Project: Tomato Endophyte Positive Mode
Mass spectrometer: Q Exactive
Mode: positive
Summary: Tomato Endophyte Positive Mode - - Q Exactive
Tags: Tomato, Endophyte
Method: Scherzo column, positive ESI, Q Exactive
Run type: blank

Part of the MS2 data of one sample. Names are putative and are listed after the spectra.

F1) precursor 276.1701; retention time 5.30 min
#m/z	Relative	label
276.1702	67	C15H22N3O2+ (precursor)
259.1438	100	C15H19N2O2+
231.1492	21	C14H19N2O+
203.0815	9	C11H11N2O2+
186.1277	11	C13H16N+
175.0866	31	C10H11N2O+
130.0652	9	C9H8N+
129.1021	11	C6H13N2O+
120.0808	38	C8H10N+
112.0756	11	C6H10NO+
91.0542	39	C7H7+
84.0809	38	C5H10N+
F2) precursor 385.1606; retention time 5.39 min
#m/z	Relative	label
367.1512	8	C17H23N2O7+
349.1399	28	C17H21N2O6+
331.1281	19	C17H19N2O5+
301.1177	100	C16H17N2O4+
264.1219	8
246.1122	7	C14H16NO3+
224.9919	5
223.1079	14	C11H15N2O3+
202.0864	6	C12H12NO2+
198.0912	29	C13H12NO+
171.0807	21	C12H11O+
154.0497	25	C7H8NO3+
144.0811	5	C10H10N+
143.0856	13	C11H11+
132.0809	7	C9H10N+
130.0650	5	C9H8N+
120.0808	71	C8H10N+
105.0696	6	C8H9+
97.0284	8	C5H5O2+
91.0544	11	C7H7+
85.0284	5	C4H5O2+
84.0809	5	C5H10N+
70.0654	15	C4H8N+
F3) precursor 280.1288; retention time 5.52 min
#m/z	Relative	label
263.1024	18	C13H15N2O4+
246.0760	54
245.0921	12	C13H13N2O3+
234.1346	47
228.0653	5
221.0922	40	C11H13N2O3+
217.0975	8	C12H13N2O2+
216.1230	14
200.0706	100	C12H10NO2+
182.0601	20	C12H8NO+
175.0867	65	C10H11N2O+
172.0757	19	C11H10NO+
166.0864	27	C9H12NO2+
157.0650	10	C11H9O+
131.0491	12	C9H7O+
130.0863	37	C6H12NO2+
130.0654	11	C9H8N+
120.0808	67	C8H10N+
118.0863	19
117.0546	16
103.0541	12	C8H7+
99.0441	16
98.0964	6
91.0542	43	C7H7+
87.0554	39	C3H7N2O+
84.0809	5	C5H10N+
72.0810	20	C4H10N+
70.0290	8	C3H4NO+
F4) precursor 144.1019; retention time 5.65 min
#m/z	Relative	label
144.1018	19	C7H14NO2+ (precursor)
127.0389	21
126.0913	50	C7H12NO+
126.0549	7
122.0192	12
121.9661	9
120.9808	5
117.9798	7
116.9719	40
102.9701	4
102.0913	38	C5H12NO+
99.0440	100	C5H7O2+
98.0964	9	C6H12N+
98.0601	24	C5H8NO+
93.9559	5
85.0649	82	C5H9O+
85.0285	30	C4H5O2+
84.9598	14
84.0809	46	C5H10N+
84.0445	4	C4H6NO+
81.0336	10	C5H5O+
75.9455	5
71.0494	26	C4H7O+
70.0654	5	C4H8N+
F5) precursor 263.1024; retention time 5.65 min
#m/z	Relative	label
263.1022	5	C13H15N2O4+ (precursor)
246.0753	11	C13H12NO4+
221.0925	13	C11H13N2O3+
217.0975	8	C12H13N2O2+
200.0704	75	C12H10NO2+
182.0600	21	C12H8NO+
175.0866	48	C10H11N2O+
172.0757	19	C11H10NO+
164.9203	7
157.0647	12	C11H9O+
154.0651	5	C11H8N+
149.0596	4	C9H9O2+
144.0810	6	C10H10N+
131.0490	9	C9H7O+
130.0651	9	C9H8N+
129.0698	4	C10H9+
120.0807	10	C8H10N+
107.0490	7	C7H7O+
103.0541	18	C8H7+
91.0542	53	C7H7+
86.0965	11
84.0809	7
70.0654	100
70.0290	9	C3H4NO+
F6) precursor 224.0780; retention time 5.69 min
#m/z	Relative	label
224.0775	21	C8H10N5O3+ (precursor)
179.0563	5	C7H7N4O2+
178.1062	6
178.0723	100	C7H8N5O+
167.0898	16
166.0864	4
165.0548	8
153.0407	7	C5H5N4O2+
121.0841	39
120.0807	19
93.0699	9
F7) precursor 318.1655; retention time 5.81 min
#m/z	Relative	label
247.1285	6	C10H19N2O5+
243.1343	9	C11H19N2O4+
201.1246	13
197.1287	6	C10H17N2O2+
187.0712	63	C7H11N2O4+
170.0451	7	C7H8NO4+
159.0765	96	C6H11N2O3+
142.0504	7	C6H8NO3+
141.0658	100	C6H9N2O2+
132.1019	49	C6H14NO2+
129.1023	8	C6H13N2O+
124.0393	33	C6H6NO2+
120.0807	7	C8H10N+
116.0707	9	C5H10NO2+
114.0549	7	C5H8NO2+
113.0712	7	C5H9N2O+
112.0506	10	C4H6N3O+
102.0549	68	C4H8NO2+
96.0444	22	C5H6NO+
86.0965	81	C5H12N+
85.0286	6	C4H5O2+
84.0808	24	C5H10N+
84.0445	50	C4H6NO+
72.0811	8	C4H10N+
70.0653	15	C4H8N+
F8) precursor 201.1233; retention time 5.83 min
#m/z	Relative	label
201.1229	46	C9H17N2O3+ (precursor)
183.1127	17	C9H15N2O2+
177.9559	39
173.1284	44	C8H17N2O2+
173.0925	7	C7H13N2O3+
156.1018	15	C8H14NO2+
155.9743	6
155.1174	6	C8H15N2O+
155.0447	6
153.1022	26	C8H13N2O+
151.9759	4
141.1023	11	C7H13N2O+
138.0912	6	C8H12NO+
132.9582	5
128.1069	20	C7H14NO+
127.0389	6	C6H7O3+
126.0911	6	C7H12NO+
125.9610	35
116.0707	18	C5H10NO2+
114.0914	15	C6H12NO+
107.9503	14
90.9475	5
87.0553	15	C3H7N2O+
86.0965	100	C5H12N+
84.0808	6	C5H10N+
72.0448	8	C3H6NO+
70.0654	16	C4H8N+
70.0289	5	C3H4NO+
F9) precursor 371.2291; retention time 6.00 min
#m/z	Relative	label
371.2291	100	C17H31N4O5+ (precursor)
197.1285	31	C10H17N2O2+
147.1128	32	C6H15N2O2+
130.0863	50	C6H12NO2+
129.1022	29	C6H13N2O+
129.0658	22
86.0965	40	C5H12N+
84.0809	68	C5H10N+
84.0445	20	C4H6NO+
70.0654	3	C4H8N+
F10) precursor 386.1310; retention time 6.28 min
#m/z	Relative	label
254.0883	100	C9H12N5O4+
236.0777	18	C9H10N5O3+
208.0830	34	C8H10N5O2+
190.0724	43	C8H8N5O+
178.0723	63	C7H8N5O+
84.0809	4	C5H10N+
70.0653	7	C4H8N+
F11) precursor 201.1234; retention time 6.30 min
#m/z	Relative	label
201.1232	43	C9H17N2O3+ (precursor)
183.1127	16	C9H15N2O2+
177.9562	16
173.1286	40	C8H17N2O2+
156.1023	13	C8H14NO2+
155.1180	5	C8H15N2O+
155.0450	13
153.1023	24	C8H13N2O+
141.1021	7	C7H13N2O+
138.0913	4	C8H12NO+
128.1071	24	C7H14NO+
126.0914	4	C7H12NO+
125.9610	13
114.0914	14	C6H12NO+
111.0555	5	C5H7N2O+
107.9504	5
87.0554	11	C3H7N2O+
86.0965	100	C5H12N+
84.0808	4	C5H10N+
70.0291	4	C3H4NO+
F12) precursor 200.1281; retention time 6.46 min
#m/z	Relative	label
183.1131	16
177.9559	13
173.1285	42
156.1021	10	C8H14NO2+
155.9748	8
155.1180	6
153.1022	22
141.1028	5
128.1070	33	C7H14NO+
127.0390	10	C6H7O3+
126.0914	6	C7H12NO+
125.9610	10
114.0914	14	C6H12NO+
87.0555	11
86.0965	100	C5H12N+

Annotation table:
F1 (276.1701): Likely formula C15H21N3O2 ([M+H]+, ion C15H22N3O2+). Likely class: Carboxylic acids and derivatives.
Candidates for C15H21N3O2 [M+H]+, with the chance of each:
3-(4-aminobutyl)-6-benzylpiperazine-2,5-dione, NCCCCC1NC(=O)C(Cc2ccccc2)NC1=O: 0.17
CC(C)(N)CC1NC(=O)C(Cc2ccccc2)NC1=O (in silico): 0.05
not listed: 0.78
F2 (385.1606): Likely formula C17H24N2O8 ([M+H]+, ion C17H25N2O8+).
Candidates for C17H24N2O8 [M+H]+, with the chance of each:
O=C(O)CNC(=O)C(Cc1ccccc1)NCC(=O)C(O)C(O)C(O)CO (in silico): 0.09
O=C(O)CNC(=O)C(Cc1ccccc1)NCC1(O)OC(CO)C(O)C1O (in silico): 0.06
not listed: 0.85
F3 (280.1288): [M+H]+ of C13H17N3O4. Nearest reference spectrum asparaginyl-phenylalanine, NC(=O)CC(N)C(=O)NC(Cc1ccccc1)C(=O)O; the fit is partial, so an isomer is as likely.
F4 (144.1019): Ion formula C7H14NO2+; adduct and structure open.
F5 (263.1024): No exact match. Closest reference: Aspartame, COC(=O)C(Cc1ccccc1)NC(=O)C(N)CC(=O)O ([M+H-H2O]+ 277.1183), shifted by -14.0157 (-CH2). That gives C13H15N2O4+. The scaffold is a hypothesis.
F6 (224.0780): Likely formula C8H9N5O3 ([M+H]+, ion C8H10N5O3+).
Candidates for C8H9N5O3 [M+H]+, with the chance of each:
2-[(6-oxo-1,7-dihydropurin-2-yl)amino]propanoic acid, CC(Nc1nc2nc[nH]c2c(=O)[nH]1)C(=O)O: 0.49
N2-Carboxyethyl-guanine, O=C(O)CCNc1nc2nc[nH]c2c(=O)[nH]1: 0.08
not listed: 0.43
F7 (318.1655): Likely formula C13H23N3O6 ([M+H]+, ion C13H24N3O6+).
Candidates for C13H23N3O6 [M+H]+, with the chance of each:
Glu-Gly-Ile, CCC(C)C(NC(=O)CNC(=O)C(N)CCC(=O)O)C(=O)O: 0.09
Glu-Gly-Leu, CC(C)CC(NC(=O)CNC(=O)C(N)CCC(=O)O)C(=O)O: 0.04
Gly-Glu-Ile, CCC(C)C(NC(=O)C(CCC(=O)O)NC(=O)CN)C(=O)O: 0.04
Gly-Glu-Leu, CC(C)CC(NC(=O)C(CCC(=O)O)NC(=O)CN)C(=O)O: 0.03
not listed: 0.80
F8 (201.1233): Ion formula C9H17N2O3+; adduct and structure open.
Candidates, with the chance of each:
CC(C)CC1N=C(O)C(CO)N=C1O as [M+H]+: 0.41
Serylleucine, CC(C)CC(NC(=O)C(N)CO)C(=O)O as [M+H-H2O]+: 0.08
Cyclo-(Ile-Ser), CCC(C)C1NC(=O)C(CO)NC1=O as [M+H]+: 0.03
not listed: 0.48
F9 (371.2291): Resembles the [M+H]+ spectrum of PyroGlu-Pro-Lys (NCCCCC(NC(=O)C1CCCN1C(=O)C1CCC(=O)N1)C(=O)O, m/z 355.1976); the precursor differs by +CH4. That gives C17H30N4O5 ([M+H]+). The scaffold is a hypothesis.
F10 (386.1310): Likely formula C14H19N5O8 ([M+H]+, ion C14H20N5O8+). Likely class: Purine nucleosides.
Candidates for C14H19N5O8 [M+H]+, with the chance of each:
O=C(O)C(CCO)Nc1nc2c(ncn2C2OC(CO)C(O)C2O)c(=O)[nH]1: 0.19
not listed: 0.81
F11 (201.1234): Likely formula C9H16N2O3 ([M+H]+, ion C9H17N2O3+). Likely class: Carboxylic acids and derivatives.
Candidates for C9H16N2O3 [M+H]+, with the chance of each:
CC(C)CC1N=C(O)C(CO)N=C1O: 0.30
Cyclo-(Ile-Ser), CCC(C)C1NC(=O)C(CO)NC1=O: 0.26
not listed: 0.44
F12 (200.1281): Ion formula C10H18NO3+; adduct and structure open.
